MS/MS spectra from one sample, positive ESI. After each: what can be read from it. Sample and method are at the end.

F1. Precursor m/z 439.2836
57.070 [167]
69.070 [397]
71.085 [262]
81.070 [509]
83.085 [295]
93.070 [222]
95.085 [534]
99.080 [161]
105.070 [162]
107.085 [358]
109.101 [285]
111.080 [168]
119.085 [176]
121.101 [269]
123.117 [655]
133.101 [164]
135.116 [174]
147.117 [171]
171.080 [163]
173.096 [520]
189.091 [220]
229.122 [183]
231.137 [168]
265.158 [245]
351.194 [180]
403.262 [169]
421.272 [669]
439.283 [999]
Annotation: The ion is C28H39O4+. (p = 0.98). RT 6.3 min.
Peak assignments: 439.283 = C28H39O4+ precursor; 421.272 = C28H37O3+ (loss of H2O); 403.262 = C28H35O2+ (loss of 2 H2O); 351.194 = C23H27O3+ (loss of C5H12O); 265.158 = C19H21O+ (loss of C9H18O3); 231.137 = C15H19O2+; 229.122 = C15H17O2+; 189.091 = C12H13O2+; 173.096 = C12H13O+; 171.080 = C12H11O+; 147.117 = C11H15+; 135.116 = C10H15+; 133.101 = C10H13+; 123.117 = C9H15+; 119.085 = C9H11+; 111.080 = C7H11O+; 109.101 = C8H13+; 107.085 = C8H11+; 105.070 = C8H9+; 99.080 = C6H11O+; 95.085 = C7H11+; 93.070 = C7H9+; 83.085 = C6H11+; 81.070 = C6H9+; 71.085 = C5H11+; 69.070 = C5H9+; 57.070 = C4H9+

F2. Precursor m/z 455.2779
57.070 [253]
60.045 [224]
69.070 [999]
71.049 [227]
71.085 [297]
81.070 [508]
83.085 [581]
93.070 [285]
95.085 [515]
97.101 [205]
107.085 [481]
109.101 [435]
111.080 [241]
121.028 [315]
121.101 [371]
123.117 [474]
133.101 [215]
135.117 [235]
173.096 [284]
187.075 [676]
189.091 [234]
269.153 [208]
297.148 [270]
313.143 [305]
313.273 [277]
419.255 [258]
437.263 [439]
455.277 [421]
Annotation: Tentative composition C28H39O5+. (p = 0.78). RT 6.4 min.
Peak assignments: 455.277 = C28H39O5+ precursor; 313.143 = C19H21O4+ (loss of C9H18O); 297.148 = C19H21O3+ (loss of C9H18O2); 269.153 = C18H21O2+ (loss of C10H18O3); 189.091 = C12H13O2+; 187.075 = C12H11O2+; 173.096 = C12H13O+; 135.117 = C10H15+; 133.101 = C10H13+; 123.117 = C9H15+; 121.028 = C7H5O2+; 111.080 = C7H11O+; 109.101 = C8H13+; 107.085 = C8H11+; 97.101 = C7H13+; 95.085 = C7H11+; 93.070 = C7H9+; 83.085 = C6H11+; 81.070 = C6H9+; 71.085 = C5H11+; 71.049 = C4H7O+; 69.070 = C5H9+; 57.070 = C4H9+

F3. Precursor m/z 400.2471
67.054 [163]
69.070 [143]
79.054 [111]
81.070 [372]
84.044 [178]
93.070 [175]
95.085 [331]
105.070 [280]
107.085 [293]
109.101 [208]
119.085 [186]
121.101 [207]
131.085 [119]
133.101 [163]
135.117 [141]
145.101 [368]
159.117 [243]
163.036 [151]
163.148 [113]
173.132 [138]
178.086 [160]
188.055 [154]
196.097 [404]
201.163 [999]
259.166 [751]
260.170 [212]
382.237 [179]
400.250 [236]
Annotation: Ion C24H34NO4+, likely [M+H]+ of C24H33NO4; structure open. (p = 0.94). RT 6.3 min.
Possible structures for C24H33NO4 [M+H]+ (probability): 19% Altersetin, CC=CC=CC1C=CC2CC(C)CCC2C1(C)C(O)=C1C(=O)NC(C(C)O)C1=O; 12% CC=CC=CC1C=CC2CC(C)CCC2C1(C)C(O)=C1C(=O)C(CO)N(C)C1=O; 69% none of these
Peak assignments: 400.250 = C24H34NO4+ precursor; 382.237 = C24H32NO3+ (loss of H2O); 201.163 = C15H21+ (loss of C9H13NO4); 196.097 = C10H14NO3+; 178.086 = C10H12NO2+; 173.132 = C13H17+; 163.148 = C12H19+; 159.117 = C12H15+; 145.101 = C11H13+; 135.117 = C10H15+; 133.101 = C10H13+; 131.085 = C10H11+; 119.085 = C9H11+; 109.101 = C8H13+; 107.085 = C8H11+; 105.070 = C8H9+; 95.085 = C7H11+; 93.070 = C7H9+; 84.044 = C4H6NO+; 81.070 = C6H9+; 79.054 = C6H7+; 69.070 = C5H9+; 67.054 = C5H7+

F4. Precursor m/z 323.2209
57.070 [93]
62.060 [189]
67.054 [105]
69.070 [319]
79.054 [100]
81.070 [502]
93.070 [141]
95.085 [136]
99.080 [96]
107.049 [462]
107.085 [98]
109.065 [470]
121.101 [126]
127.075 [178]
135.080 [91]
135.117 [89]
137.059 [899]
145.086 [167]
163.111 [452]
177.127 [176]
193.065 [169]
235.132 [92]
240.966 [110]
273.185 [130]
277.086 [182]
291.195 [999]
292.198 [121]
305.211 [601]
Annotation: The ion is C19H31O4+. (p = 0.98). RT 6.3 min.
Peak assignments: 305.211 = C19H29O3+ (loss of H2O); 291.195 = C18H27O3+ (loss of CH4O); 273.185 = C18H25O2+ (loss of CH6O2); 235.132 = C14H19O3+ (loss of C5H12O); 177.127 = C12H17O+ (loss of C7H14O3); 163.111 = C11H15O+ (loss of C8H16O3); 145.086 = C7H13O3+ (loss of C12H18O); 137.059 = C8H9O2+ (loss of C11H22O2); 135.117 = C10H15+ (loss of C9H16O4); 135.080 = C9H11O+ (loss of C10H20O3); 127.075 = C7H11O2+ (loss of C12H20O2); 109.065 = C7H9O+; 107.085 = C8H11+; 107.049 = C7H7O+; 99.080 = C6H11O+; 95.085 = C7H11+; 93.070 = C7H9+; 81.070 = C6H9+; 79.054 = C6H7+; 69.070 = C5H9+; 67.054 = C5H7+; 57.070 = C4H9+

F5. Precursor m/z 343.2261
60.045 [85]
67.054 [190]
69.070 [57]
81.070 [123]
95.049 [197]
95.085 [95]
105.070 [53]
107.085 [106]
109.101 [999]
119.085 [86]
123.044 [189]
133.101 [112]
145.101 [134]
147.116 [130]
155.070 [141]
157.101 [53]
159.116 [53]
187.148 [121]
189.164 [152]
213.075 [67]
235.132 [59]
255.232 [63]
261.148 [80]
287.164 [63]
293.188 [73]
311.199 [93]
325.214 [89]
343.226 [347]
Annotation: The ion is C22H31O3+. (p = 1.00). RT 6.3 min.
Peak assignments: 343.226 = C22H31O3+ precursor; 311.199 = C21H27O2+ (loss of CH4O); 287.164 = C18H23O3+ (loss of C4H8); 261.148 = C16H21O3+ (loss of C6H10); 235.132 = C14H19O3+ (loss of C8H12); 189.164 = C14H21+ (loss of C8H10O3); 187.148 = C14H19+ (loss of C8H12O3); 159.116 = C12H15+ (loss of C10H16O3); 157.101 = C12H13+ (loss of C10H18O3); 155.070 = C8H11O3+ (loss of C14H20); 147.116 = C11H15+ (loss of C11H16O3); 145.101 = C11H13+ (loss of C11H18O3); 133.101 = C10H13+; 123.044 = C7H7O2+; 119.085 = C9H11+; 109.101 = C8H13+; 107.085 = C8H11+; 105.070 = C8H9+; 95.085 = C7H11+; 95.049 = C6H7O+; 81.070 = C6H9+; 69.070 = C5H9+; 67.054 = C5H7+

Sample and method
Source: Alternaria
Instrument: Q Exactive
Method: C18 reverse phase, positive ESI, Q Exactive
Material: fungal culture extract
Time: 3 weeks
Extract: ethyl acetate
Data set: Chemical and Genetic Fungal Diversity
Repository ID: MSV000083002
